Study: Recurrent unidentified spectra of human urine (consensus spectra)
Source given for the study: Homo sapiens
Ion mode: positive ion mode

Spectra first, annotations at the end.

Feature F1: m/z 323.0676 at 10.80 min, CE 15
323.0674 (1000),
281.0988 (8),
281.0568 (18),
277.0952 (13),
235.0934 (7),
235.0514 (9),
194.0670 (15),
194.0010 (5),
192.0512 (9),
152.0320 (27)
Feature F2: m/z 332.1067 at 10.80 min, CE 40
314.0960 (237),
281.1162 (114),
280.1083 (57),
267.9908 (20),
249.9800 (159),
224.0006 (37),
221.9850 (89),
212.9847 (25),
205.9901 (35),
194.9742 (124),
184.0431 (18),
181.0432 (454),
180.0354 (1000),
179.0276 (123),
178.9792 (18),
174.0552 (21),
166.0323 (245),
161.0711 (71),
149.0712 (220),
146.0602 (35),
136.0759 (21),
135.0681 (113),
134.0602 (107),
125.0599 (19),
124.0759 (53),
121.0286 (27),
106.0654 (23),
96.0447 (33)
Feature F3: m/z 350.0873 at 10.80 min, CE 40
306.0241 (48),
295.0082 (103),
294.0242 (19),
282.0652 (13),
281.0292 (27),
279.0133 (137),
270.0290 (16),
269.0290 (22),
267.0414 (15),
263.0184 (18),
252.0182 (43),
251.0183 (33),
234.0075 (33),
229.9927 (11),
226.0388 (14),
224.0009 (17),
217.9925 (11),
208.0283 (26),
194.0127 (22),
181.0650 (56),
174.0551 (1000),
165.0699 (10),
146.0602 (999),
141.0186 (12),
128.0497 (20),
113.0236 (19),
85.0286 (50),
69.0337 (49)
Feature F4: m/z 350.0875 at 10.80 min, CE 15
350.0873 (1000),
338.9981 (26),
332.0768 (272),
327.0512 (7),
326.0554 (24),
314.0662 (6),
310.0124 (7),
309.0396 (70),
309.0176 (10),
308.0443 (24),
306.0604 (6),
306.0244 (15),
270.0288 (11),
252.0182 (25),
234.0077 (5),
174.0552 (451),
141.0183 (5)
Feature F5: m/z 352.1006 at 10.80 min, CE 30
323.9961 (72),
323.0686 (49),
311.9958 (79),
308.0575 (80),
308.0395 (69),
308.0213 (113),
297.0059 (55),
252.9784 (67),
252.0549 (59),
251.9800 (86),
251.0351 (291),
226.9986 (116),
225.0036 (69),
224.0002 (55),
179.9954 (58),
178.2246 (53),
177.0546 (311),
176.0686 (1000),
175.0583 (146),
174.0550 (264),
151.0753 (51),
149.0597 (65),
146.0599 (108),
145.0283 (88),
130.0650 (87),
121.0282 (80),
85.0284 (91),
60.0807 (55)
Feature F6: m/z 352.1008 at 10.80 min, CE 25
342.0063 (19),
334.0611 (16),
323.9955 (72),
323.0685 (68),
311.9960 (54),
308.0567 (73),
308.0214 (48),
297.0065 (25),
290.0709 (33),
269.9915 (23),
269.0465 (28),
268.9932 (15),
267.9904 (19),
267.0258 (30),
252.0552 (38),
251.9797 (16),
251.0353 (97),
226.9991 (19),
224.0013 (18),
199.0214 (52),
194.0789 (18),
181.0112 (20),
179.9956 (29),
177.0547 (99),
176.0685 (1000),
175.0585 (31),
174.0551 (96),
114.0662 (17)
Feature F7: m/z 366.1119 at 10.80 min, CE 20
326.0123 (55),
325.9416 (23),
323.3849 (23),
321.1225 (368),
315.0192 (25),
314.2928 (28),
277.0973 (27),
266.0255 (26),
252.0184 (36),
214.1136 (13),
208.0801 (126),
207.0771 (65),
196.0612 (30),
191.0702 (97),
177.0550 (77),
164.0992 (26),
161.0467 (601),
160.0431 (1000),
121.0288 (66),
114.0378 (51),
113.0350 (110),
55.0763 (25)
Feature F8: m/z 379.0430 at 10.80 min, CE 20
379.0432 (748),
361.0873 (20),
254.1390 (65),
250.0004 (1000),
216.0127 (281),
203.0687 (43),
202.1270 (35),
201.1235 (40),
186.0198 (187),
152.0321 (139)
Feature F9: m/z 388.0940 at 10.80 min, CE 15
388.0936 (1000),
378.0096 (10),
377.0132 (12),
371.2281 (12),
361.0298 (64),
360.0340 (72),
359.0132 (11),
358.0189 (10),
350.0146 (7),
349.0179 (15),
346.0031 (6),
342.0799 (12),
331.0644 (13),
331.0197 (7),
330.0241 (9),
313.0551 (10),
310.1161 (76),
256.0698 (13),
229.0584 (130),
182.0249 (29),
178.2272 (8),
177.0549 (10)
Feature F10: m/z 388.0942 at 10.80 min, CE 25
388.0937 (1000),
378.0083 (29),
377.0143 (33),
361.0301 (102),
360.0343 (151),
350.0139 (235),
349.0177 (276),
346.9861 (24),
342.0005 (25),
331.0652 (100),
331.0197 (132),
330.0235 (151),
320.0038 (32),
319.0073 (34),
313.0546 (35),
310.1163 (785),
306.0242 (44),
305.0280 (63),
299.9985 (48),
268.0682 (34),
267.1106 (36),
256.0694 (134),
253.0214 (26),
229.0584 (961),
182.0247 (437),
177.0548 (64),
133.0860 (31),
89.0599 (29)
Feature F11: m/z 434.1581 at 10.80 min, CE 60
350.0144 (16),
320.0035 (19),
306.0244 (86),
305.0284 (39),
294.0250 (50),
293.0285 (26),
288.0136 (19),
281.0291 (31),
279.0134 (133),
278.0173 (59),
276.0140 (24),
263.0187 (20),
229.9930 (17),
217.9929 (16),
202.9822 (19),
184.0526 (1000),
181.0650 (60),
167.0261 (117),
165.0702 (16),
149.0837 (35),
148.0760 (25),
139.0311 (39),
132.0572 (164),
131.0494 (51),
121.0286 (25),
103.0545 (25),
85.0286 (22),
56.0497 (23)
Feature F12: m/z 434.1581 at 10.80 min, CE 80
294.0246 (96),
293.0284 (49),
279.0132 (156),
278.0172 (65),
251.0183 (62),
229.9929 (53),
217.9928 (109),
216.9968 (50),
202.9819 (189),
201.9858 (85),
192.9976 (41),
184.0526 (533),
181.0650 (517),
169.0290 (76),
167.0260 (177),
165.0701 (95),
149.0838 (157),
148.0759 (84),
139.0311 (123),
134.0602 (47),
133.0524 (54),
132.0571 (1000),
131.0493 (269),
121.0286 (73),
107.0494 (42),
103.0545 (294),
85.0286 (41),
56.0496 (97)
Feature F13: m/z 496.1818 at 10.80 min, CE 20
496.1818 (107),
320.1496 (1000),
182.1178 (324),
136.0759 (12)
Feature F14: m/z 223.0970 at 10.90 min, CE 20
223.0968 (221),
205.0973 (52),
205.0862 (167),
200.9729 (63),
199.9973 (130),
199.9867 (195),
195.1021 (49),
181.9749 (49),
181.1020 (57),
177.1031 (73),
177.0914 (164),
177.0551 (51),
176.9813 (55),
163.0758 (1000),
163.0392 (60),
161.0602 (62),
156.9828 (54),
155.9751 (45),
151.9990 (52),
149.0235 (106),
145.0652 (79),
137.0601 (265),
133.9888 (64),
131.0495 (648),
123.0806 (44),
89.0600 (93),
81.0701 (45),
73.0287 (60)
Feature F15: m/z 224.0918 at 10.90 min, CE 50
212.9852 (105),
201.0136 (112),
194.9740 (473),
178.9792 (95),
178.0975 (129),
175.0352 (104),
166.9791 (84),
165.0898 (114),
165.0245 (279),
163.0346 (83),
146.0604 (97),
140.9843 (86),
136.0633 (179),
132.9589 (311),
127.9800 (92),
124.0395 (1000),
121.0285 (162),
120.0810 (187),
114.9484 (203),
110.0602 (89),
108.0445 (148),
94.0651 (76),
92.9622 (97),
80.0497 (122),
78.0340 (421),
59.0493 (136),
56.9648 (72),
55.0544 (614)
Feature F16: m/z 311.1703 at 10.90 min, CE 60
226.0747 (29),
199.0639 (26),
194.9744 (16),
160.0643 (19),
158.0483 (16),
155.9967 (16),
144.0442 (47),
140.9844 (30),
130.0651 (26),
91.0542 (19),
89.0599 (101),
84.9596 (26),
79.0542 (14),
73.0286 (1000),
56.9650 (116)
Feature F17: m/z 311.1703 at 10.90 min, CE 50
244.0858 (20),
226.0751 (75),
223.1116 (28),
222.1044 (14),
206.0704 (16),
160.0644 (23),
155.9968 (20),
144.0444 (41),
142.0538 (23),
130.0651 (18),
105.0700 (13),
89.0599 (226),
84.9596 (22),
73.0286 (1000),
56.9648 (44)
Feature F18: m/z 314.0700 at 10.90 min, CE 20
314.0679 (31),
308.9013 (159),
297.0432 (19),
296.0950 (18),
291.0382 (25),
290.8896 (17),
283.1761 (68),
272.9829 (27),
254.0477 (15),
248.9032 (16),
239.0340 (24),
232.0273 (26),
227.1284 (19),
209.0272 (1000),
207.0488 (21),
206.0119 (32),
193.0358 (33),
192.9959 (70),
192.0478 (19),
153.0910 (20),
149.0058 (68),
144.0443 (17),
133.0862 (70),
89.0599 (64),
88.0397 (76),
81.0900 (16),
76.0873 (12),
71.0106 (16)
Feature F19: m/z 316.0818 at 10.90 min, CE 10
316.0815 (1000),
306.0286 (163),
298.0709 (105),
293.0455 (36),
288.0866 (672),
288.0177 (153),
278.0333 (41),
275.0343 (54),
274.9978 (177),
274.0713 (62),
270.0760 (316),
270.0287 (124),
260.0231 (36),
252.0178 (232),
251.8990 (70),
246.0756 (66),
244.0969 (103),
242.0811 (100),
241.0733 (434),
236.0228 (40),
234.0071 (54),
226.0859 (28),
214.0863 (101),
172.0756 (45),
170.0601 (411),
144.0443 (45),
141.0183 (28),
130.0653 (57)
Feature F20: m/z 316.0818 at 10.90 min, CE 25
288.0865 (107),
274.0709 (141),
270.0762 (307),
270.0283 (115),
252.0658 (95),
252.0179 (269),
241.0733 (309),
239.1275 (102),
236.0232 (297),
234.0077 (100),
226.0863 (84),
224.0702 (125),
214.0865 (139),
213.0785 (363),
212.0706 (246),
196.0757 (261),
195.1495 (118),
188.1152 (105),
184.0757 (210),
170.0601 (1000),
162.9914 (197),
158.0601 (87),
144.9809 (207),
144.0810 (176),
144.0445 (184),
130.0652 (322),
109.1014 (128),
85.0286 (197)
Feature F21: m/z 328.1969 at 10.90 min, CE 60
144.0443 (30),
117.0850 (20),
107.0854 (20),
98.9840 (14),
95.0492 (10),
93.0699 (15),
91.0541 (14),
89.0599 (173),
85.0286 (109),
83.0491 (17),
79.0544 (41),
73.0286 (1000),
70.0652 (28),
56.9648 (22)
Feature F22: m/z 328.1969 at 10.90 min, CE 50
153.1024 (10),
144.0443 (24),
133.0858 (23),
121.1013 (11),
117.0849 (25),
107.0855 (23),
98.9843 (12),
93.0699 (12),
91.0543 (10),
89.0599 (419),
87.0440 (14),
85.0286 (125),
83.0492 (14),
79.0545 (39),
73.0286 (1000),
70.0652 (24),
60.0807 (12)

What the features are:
F1 (323.0676): C12H16N2NaO5S+; most likely C12H16N2O5S as [M+Na]+. No structure assigned. Another ion of the same compound would help confirm this.
F2 (332.1067): C16H18N3O3S+; most likely C16H17N3O3S as [M+H]+. No structure assigned.
Structure candidates for C16H17N3O3S [M+H]+, most likely first: COc1ccc2nc(SCc3[nH]cc(C)c(=O)c3CO)[nH]c2c1 (in silico) (0.16) | COc1ccc2nc(S(=O)Cc3[nH]cc(C)c(=O)c3C)[nH]c2c1 (0.05) | not listed (0.79)
F3 (350.0873): Fragments: 279.0133 C12H7O8+, 181.0650 C13H9O+, 174.0551 C10H8NO2+, 146.0602 C9H8NO+, 85.0286 C4H5O2+, 69.0337 C4H5O+. C16H16NO8+; most likely C16H15NO8 as [M+H]+. No structure assigned. Confidence 0.98.
Structure candidates for C16H15NO8 [M+H]+, most likely first: O=C(OC1OC(C(=O)O)C(O)C(O)C1O)c1ccc2ccccc2n1 (in silico) (0.17) | not listed (0.83)
F4 (350.0875): C16H16NO8+; most likely C16H15NO8 as [M+H]+. No structure assigned.
Structure candidates for C16H15NO8 [M+H]+, most likely first: O=CC(O)C(O)C(O)C(O)C(=O)OC(=O)c1ccc2ccccc2n1 (in silico) (0.10) | not listed (0.90)
F5 (352.1006): Fragments: 177.0546 C10H9O3+, 176.0686 C8H11NNaO2+. C14H19NNaO8+; most likely C14H19NO8 as [M+Na]+. No structure assigned. Confidence 0.91.
F6 (352.1008): C14H19NNaO8+; most likely C14H19NO8 as [M+Na]+. No structure assigned.
F7 (366.1119): Assigned ions: 208.0801 C11H14NOS+, 191.0702 C11H11O3+, 177.0550 C10H9O3+, 160.0431 C6H10NO2S+, 121.0288 C7H5O2+, 113.0350 C4H5N2O2+. Amoxicillin, CC1(C)SC2C(NC(=O)C(N)c3ccc(O)cc3)C(=O)N2C1C(=O)O or a close isomer (C16H19N3O5S, [M+H]+). Confidence 0.93.
Structure candidates for C16H19N3O5S [M+H]+, most likely first: Amoxicillin, CC1(C)SC2C(NC(=O)C(N)c3ccc(O)cc3)C(=O)N2C1C(=O)O (0.93) | not listed (0.07)
F8 (379.0430): Peaks explained: 250.0004 C6H13NNaO2S3+, 216.0127 C6H11NNaO2S2+, 152.0321 C5H7NNaO3+. C11H20N2NaO5S3+; most likely C11H20N2O5S3 as [M+Na]+. No structure assigned. Likely class: Carboxylic acids and derivatives. Confidence 0.94.
F9 (388.0940): Fragment formulas: 310.1161 C15H17N3NaO3+, 229.0584 C10H10N2NaO3+. C16H19N3NaO5S+; most likely C16H19N3O5S as [M+Na]+. No structure assigned. Confidence 0.98.
F10 (388.0942): Fragments: 310.1163 C15H17N3NaO3+, 229.0584 C10H10N2NaO3+. C16H19N3NaO5S+; most likely C16H19N3O5S as [M+Na]+. No structure assigned. Confidence 0.97.
F11 (434.1581): Fragments: 184.0526 C9H11ClNO+, 132.0572 C6H11ClN+. C19H29ClNO8+; most likely C19H28ClNO8 as [M+H]+. No structure assigned. Confidence 0.97.
F12 (434.1581): Peaks explained: 184.0526 C9H11ClNO+, 181.0650 C13H9O+, 132.0571 C6H11ClN+, 103.0545 C8H7+. C19H29ClNO8+; most likely C19H28ClNO8 as [M+H]+. No structure assigned. Confidence 0.98.
F13 (496.1818): Ion formula C23H30NO11+; adduct and structure open. Confidence 0.98.
F14 (223.0970): Peaks explained: 163.0758 C10H11O2+, 137.0601 C8H9O2+, 131.0495 C9H7O+. Ion formula C12H15O4+; adduct and structure open. Confidence 1.00.
F15 (224.0918): Fragments: 124.0395 C6H6NO2+, 55.0544 C4H7+. Ion formula C11H14NO4+; adduct and structure open. Confidence 0.99.
F16 (311.1703): Fragments: 89.0599 C4H9O2+, 73.0286 C3H5O2+. C13H27O8+; most likely C13H26O8 as [M+H]+. No structure assigned. Confidence 0.92.
Structure candidates for C13H26O8 [M+H]+, most likely first: O=COCCOCCOCCOCCOCCOCCO (0.35) | not listed (0.65)
F17 (311.1703): C13H27O8+; most likely C13H26O8 as [M+H]+. No structure assigned.
Structure candidates for C13H26O8 [M+H]+, most likely first: O=COCCOCCOCCOCCOCCOCCO (0.35) | not listed (0.65)
F18 (314.0700): Main product ions: 209.0272 C10H9O3S+, 192.9959 C9H5O3S+, 149.0058 C8H5OS+, 89.0599 C4H9O2+, 88.0397 C3H6NO2+. Ion formula C13H16NO6S+; adduct and structure open. Confidence 0.99.
F19 (316.0818): C16H14NO6+; most likely C16H13NO6 as [M+H]+. No structure assigned.
F20 (316.0818): Main product ions: 270.0762 C15H12NO4+, 212.0706 C13H10NO2+, 196.0757 C13H10NO+, 184.0757 C12H10NO+, 170.0601 C11H8NO+, 130.0652 C9H8N+. Ion formula C16H14NO6+; adduct and structure open. Confidence 0.94.
F21 (328.1969): Ion formula C13H30NO8+; adduct and structure open. Another ion of the same compound would help confirm this.
F22 (328.1969): Ion formula C13H30NO8+; adduct and structure open. Another ion of the same compound would help confirm this. Confidence 0.91.
